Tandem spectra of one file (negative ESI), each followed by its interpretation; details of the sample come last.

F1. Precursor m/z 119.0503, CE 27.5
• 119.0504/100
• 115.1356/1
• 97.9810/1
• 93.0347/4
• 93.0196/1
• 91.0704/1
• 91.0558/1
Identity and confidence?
Likely formula C8H8O ([M-H]-, ion C8H7O-).
Peaks:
  91.0558 = C7H7-
  93.0347 = C6H5O-
  119.0504 = precursor
Ranked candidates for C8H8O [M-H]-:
  2-Ethenylphenol, C=Cc1ccccc1O 13%
  4-Vinylphenol, [H]C=Cc1ccc(O)cc1 5%
  Acetophenone, CC(=O)c1ccccc1 4%
  none of these 78%

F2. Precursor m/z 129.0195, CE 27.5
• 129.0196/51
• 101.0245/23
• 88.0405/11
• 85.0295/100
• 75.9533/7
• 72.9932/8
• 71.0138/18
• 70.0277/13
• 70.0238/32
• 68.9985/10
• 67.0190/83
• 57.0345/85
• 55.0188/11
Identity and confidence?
Composition C5H5O4-; not identified further.
Peaks:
  55.0188 = C3H3O-
  57.0345 = C3H5O-
  67.0190 = C4H3O-
  68.9985 = C3HO2-
  71.0138 = C3H3O2-
  72.9932 = C2HO3-
  85.0295 = C4H5O2-
  101.0245 = C4H5O3-
  129.0196 = precursor

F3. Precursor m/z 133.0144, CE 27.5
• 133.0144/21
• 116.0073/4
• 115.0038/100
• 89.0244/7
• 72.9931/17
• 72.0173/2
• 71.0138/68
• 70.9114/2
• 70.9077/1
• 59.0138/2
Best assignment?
Composition C4H5O5-; not identified further. Class: Hydroxy acids and derivatives.
Peaks:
  71.0138 = C3H3O2-
  72.9931 = C2HO3-
  89.0244 = C3H5O3-
  115.0038 = C4H3O4-
  133.0144 = precursor

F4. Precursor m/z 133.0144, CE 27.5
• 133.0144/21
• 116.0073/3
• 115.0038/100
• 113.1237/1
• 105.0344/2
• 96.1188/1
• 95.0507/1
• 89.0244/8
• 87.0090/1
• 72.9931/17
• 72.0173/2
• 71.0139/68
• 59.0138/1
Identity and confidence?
Composition C4H5O5-; not identified further. Class: Hydroxy acids and derivatives.
Peaks:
  71.0139 = C3H3O2-
  72.9931 = C2HO3-
  89.0244 = C3H5O3-
  115.0038 = C4H3O4-
  133.0144 = precursor

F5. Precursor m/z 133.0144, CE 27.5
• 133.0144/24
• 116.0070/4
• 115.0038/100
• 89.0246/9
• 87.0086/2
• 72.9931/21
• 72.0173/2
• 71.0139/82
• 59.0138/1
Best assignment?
Composition C4H5O5-; not identified further. Class: Hydroxy acids and derivatives.
Peaks:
  71.0139 = C3H3O2-
  72.9931 = C2HO3-
  89.0246 = C3H5O3-
  115.0038 = C4H3O4-
  133.0144 = precursor

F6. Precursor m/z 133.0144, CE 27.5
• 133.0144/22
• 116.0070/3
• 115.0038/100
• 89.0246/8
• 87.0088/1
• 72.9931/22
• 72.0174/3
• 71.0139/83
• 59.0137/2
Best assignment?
Composition C4H5O5-; not identified further. Class: Hydroxy acids and derivatives.
Peaks:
  71.0139 = C3H3O2-
  72.9931 = C2HO3-
  89.0246 = C3H5O3-
  115.0038 = C4H3O4-
  133.0144 = precursor

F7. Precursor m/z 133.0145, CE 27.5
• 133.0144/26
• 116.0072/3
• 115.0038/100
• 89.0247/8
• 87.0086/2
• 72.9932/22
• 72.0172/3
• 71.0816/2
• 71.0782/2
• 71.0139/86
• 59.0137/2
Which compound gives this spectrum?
Composition C4H5O5-; not identified further. Class: Hydroxy acids and derivatives.
Peaks:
  71.0139 = C3H3O2-
  72.9932 = C2HO3-
  89.0247 = C3H5O3-
  115.0038 = C4H3O4-
  133.0144 = precursor

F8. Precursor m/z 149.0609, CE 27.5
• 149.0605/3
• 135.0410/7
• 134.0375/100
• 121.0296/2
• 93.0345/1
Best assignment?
Composition C9H9O2-; not identified further. Class: Phenols.
Peaks:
  134.0375 = C8H6O2-•
  149.0605 = precursor

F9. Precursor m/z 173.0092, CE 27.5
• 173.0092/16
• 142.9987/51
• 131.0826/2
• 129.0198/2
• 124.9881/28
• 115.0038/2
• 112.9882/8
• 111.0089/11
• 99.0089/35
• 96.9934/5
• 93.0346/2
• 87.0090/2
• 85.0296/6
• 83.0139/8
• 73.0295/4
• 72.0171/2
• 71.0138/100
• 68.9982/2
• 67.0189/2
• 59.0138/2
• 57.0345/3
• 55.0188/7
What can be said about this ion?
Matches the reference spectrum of Dehydroascorbic acid. Formula C6H6O6, ion [M-H]-, structure O=C1C(=O)C(=O)OC1C(O)CO. Stereochemistry is not determined. Class: Organoheterocyclic compounds > Lactones. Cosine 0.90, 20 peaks.
Peaks:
  55.0188 = C3H3O-
  57.0345 = C3H5O-
  59.0138 = C2H3O2- acetate or sugar cross-ring ion
  67.0189 = C4H3O-
  68.9982 = C3HO2-
  71.0138 = C3H3O2-
  73.0295 = C3H5O2-
  83.0139 = C4H3O2-
  85.0296 = C4H5O2-
  87.0090 = C3H3O3-
  99.0089 = C4H3O3-
  111.0089 = C5H3O3-
  112.9882 = C4HO4-
  115.0038 = C4H3O4-
  129.0198 = C5H5O4-
  142.9987 = C5H3O5-
  173.0092 = precursor

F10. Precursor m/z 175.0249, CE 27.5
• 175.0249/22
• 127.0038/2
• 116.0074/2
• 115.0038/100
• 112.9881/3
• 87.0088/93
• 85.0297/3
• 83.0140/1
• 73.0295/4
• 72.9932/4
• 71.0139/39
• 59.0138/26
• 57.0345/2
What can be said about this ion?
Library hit: Ascorbic acid; C6H8O6; [M-H]-; O=C1OC(C(O)CO)C(O)=C1O. Alternative with the same formula: OCC(O)c1oc(O)c(O)c1O. Class: Organoheterocyclic compounds / Dihydrofurans. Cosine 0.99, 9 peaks.
Peaks:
  57.0345 = C3H5O-
  59.0138 = C2H3O2-
  71.0139 = C3H3O2-
  72.9932 = C2HO3-
  73.0295 = C3H5O2-
  83.0140 = C4H3O2-
  85.0297 = C4H5O2-
  87.0088 = C3H3O3-
  112.9881 = C4HO4-
  115.0038 = C4H3O4-
  127.0038 = C5H3O4-
  175.0249 = precursor

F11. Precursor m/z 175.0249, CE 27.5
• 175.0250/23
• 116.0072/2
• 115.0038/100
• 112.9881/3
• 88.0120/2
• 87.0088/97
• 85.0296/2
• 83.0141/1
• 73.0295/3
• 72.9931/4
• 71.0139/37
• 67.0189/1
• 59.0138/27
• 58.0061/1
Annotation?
C6H8O6, seen as [M-H]-. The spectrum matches Ascorbic acid, O=C1OC(C(O)CO)C(O)=C1O (MSI level 2). The spectrum does not separate it from OCC(O)c1oc(O)c(O)c1O. Compound class: Organoheterocyclic compounds > Dihydrofurans. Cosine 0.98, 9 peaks.
Peaks:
  59.0138 = C2H3O2-
  67.0189 = C4H3O-
  71.0139 = C3H3O2-
  72.9931 = C2HO3-
  73.0295 = C3H5O2-
  83.0141 = C4H3O2-
  85.0296 = C4H5O2-
  87.0088 = C3H3O3-
  112.9881 = C4HO4-
  115.0038 = C4H3O4-
  175.0250 = precursor

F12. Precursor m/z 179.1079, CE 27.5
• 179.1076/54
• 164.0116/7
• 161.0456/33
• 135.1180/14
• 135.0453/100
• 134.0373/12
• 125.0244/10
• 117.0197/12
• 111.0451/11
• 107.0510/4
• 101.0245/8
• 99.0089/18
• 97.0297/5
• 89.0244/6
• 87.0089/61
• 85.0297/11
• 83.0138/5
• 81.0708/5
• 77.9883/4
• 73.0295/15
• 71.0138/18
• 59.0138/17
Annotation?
Composition C11H15O2-; not identified further.
Peaks:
  59.0138 = C2H3O2-
  71.0138 = C3H3O2-
  73.0295 = C3H5O2-
  81.0708 = C6H9-
  83.0138 = C4H3O2-
  85.0297 = C4H5O2-
  97.0297 = C5H5O2-
  107.0510 = C7H7O-
  111.0451 = C6H7O2-
  135.0453 = C8H7O2-
  135.1180 = C10H15-
  179.1076 = precursor

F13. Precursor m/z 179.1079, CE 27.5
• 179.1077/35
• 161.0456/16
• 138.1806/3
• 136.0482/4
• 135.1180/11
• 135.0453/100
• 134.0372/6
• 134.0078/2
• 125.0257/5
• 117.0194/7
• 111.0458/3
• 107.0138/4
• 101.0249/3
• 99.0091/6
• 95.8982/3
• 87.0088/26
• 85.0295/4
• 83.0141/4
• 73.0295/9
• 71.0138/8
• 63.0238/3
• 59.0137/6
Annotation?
Composition C11H15O2-; not identified further.
Peaks:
  59.0137 = C2H3O2-
  71.0138 = C3H3O2-
  73.0295 = C3H5O2-
  85.0295 = C4H5O2-
  135.0453 = C8H7O2-
  135.1180 = C10H15-
  179.1077 = precursor

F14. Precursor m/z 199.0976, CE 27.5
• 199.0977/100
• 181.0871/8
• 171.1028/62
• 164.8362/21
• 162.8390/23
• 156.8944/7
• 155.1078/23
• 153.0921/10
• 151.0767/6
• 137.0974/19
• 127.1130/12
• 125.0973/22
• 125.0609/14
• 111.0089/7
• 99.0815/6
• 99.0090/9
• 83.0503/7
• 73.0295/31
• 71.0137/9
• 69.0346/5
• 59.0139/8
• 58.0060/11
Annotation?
Composition C10H15O4-; not identified further.
Peaks:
  59.0139 = C2H3O2-
  69.0346 = C4H5O-
  71.0137 = C3H3O2-
  73.0295 = C3H5O2-
  83.0503 = C5H7O-
  99.0090 = C4H3O3-
  99.0815 = C6H11O-
  111.0089 = C5H3O3-
  125.0609 = C7H9O2-
  125.0973 = C8H13O-
  127.1130 = C8H15O-
  137.0974 = C9H13O-
  151.0767 = C9H11O2-
  153.0921 = C9H13O2-
  155.1078 = C9H15O2-
  171.1028 = C9H15O3-
  181.0871 = C10H13O3-
  199.0977 = precursor

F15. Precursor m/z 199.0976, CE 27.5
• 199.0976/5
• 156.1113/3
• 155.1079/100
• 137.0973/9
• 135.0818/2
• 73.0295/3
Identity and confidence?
Composition C10H15O4-; not identified further.
Peaks:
  137.0973 = C9H13O-
  155.1079 = C9H15O2-
  199.0976 = precursor

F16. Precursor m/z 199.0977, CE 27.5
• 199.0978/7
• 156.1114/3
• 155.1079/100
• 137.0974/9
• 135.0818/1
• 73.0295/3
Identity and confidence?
Composition C10H15O4-; not identified further.
Peaks:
  137.0974 = C9H13O-
  155.1079 = C9H15O2-
  199.0978 = precursor

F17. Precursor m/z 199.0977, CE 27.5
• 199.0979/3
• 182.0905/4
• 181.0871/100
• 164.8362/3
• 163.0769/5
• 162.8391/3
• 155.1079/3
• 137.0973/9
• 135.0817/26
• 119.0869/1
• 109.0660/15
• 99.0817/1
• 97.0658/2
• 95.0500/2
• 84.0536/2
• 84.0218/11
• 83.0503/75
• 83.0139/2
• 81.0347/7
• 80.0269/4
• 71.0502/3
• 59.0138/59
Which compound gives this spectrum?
Composition C10H15O4-; not identified further.
Peaks:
  59.0138 = C2H3O2-
  81.0347 = C5H5O-
  83.0503 = C5H7O-
  109.0660 = C7H9O-
  135.0817 = C9H11O-
  137.0973 = C9H13O-
  163.0769 = C10H11O2-
  181.0871 = C10H13O3-
  199.0979 = precursor

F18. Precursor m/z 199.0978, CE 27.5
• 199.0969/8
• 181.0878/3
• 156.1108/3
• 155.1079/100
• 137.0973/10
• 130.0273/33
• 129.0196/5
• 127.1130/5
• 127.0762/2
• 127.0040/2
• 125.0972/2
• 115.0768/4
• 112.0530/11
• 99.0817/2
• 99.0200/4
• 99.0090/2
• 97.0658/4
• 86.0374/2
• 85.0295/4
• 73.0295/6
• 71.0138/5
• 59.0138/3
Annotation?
Composition C10H15O4-; not identified further.
Peaks:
  71.0138 = C3H3O2-
  73.0295 = C3H5O2-
  97.0658 = C6H9O-
  127.1130 = C8H15O-
  129.0196 = C5H5O4-
  137.0973 = C9H13O-
  155.1079 = C9H15O2-
  199.0969 = precursor

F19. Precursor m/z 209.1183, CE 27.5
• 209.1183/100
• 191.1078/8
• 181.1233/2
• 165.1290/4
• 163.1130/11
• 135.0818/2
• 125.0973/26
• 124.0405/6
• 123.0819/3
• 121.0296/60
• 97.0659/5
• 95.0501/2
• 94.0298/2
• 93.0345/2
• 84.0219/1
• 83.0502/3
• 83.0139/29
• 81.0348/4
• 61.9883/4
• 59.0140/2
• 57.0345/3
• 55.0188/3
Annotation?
Composition C12H17O3-; not identified further.
Peaks:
  55.0188 = C3H3O-
  57.0345 = C3H5O-
  81.0348 = C5H5O-
  83.0139 = C4H3O2-
  83.0502 = C5H7O-
  97.0659 = C6H9O-
  121.0296 = C7H5O2-
  123.0819 = C8H11O-
  125.0973 = C8H13O-
  163.1130 = C11H15O-
  165.1290 = C11H17O-
  191.1078 = C12H15O2-
  209.1183 = precursor

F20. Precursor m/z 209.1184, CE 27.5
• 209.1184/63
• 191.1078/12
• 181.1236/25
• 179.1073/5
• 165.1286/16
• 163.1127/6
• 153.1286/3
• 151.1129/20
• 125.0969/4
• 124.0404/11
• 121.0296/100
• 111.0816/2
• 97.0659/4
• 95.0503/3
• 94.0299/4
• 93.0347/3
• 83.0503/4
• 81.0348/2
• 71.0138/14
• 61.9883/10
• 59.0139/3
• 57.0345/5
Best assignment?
Composition C12H17O3-; not identified further.
Peaks:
  57.0345 = C3H5O-
  71.0138 = C3H3O2-
  121.0296 = C7H5O2-
  151.1129 = C10H15O-
  163.1127 = C11H15O-
  165.1286 = C11H17O-
  179.1073 = C11H15O2-
  181.1236 = C11H17O2-
  191.1078 = C12H15O2-
  209.1184 = precursor

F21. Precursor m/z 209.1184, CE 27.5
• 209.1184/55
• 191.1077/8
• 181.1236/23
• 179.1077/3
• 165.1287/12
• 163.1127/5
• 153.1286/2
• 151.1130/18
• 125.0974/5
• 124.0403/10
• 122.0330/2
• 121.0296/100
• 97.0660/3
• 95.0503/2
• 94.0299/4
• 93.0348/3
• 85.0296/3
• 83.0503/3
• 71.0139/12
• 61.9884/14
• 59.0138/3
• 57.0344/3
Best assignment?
Composition C12H17O3-; not identified further.
Peaks:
  71.0139 = C3H3O2-
  121.0296 = C7H5O2-
  125.0974 = C8H13O-
  151.1130 = C10H15O-
  163.1127 = C11H15O-
  165.1287 = C11H17O-
  181.1236 = C11H17O2-
  191.1077 = C12H15O2-
  209.1184 = precursor

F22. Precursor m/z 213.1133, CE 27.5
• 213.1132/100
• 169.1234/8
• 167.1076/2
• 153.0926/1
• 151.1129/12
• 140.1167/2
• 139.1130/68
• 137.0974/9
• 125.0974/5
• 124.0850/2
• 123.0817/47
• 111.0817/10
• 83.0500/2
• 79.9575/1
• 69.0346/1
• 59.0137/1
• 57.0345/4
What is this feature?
Likely formula C11H18O4 ([M-H]-, ion C11H17O4-).
Peaks:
  57.0345 = C3H5O-
  111.0817 = C7H11O-
  123.0817 = C8H11O-
  125.0974 = C8H13O-
  137.0974 = C9H13O-
  139.1130 = C9H15O-
  151.1129 = C10H15O-
  169.1234 = C10H17O2-
  213.1132 = precursor

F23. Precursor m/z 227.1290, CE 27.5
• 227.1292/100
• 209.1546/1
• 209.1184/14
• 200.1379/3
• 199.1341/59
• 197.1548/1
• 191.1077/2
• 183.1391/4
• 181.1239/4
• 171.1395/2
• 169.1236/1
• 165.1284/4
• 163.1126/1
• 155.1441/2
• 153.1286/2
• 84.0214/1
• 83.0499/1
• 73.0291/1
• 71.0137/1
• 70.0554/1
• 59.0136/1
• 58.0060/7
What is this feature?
Composition C12H19O4-; not identified further.
Peaks:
  165.1284 = C11H17O-
  171.1395 = C10H19O2-
  181.1239 = C11H17O2-
  183.1391 = C11H19O2-
  199.1341 = C11H19O3-
  209.1184 = C12H17O3-
  227.1292 = precursor

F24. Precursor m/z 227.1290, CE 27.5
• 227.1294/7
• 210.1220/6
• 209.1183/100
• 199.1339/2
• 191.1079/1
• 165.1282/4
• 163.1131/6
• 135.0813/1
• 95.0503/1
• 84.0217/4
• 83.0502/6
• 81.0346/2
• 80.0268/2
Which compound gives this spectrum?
Composition C12H19O4-; not identified further.
Peaks:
  83.0502 = C5H7O-
  163.1131 = C11H15O-
  209.1183 = C12H17O3-
  227.1294 = precursor

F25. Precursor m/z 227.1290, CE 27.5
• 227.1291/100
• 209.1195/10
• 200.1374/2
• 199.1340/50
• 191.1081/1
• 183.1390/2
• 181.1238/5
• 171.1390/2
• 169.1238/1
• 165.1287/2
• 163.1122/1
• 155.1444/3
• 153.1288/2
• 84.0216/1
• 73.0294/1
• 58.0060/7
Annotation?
Composition C12H19O4-; not identified further.
Peaks:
  155.1444 = C10H19O-
  181.1238 = C11H17O2-
  199.1340 = C11H19O3-
  209.1195 = C12H17O3-
  227.1291 = precursor

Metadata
Organism listed for the study: Raphanus sativus
MS platform: Q Exactive
Project: Reference metabolome of Raphanus sativus, several tissues, redundant spectra removed
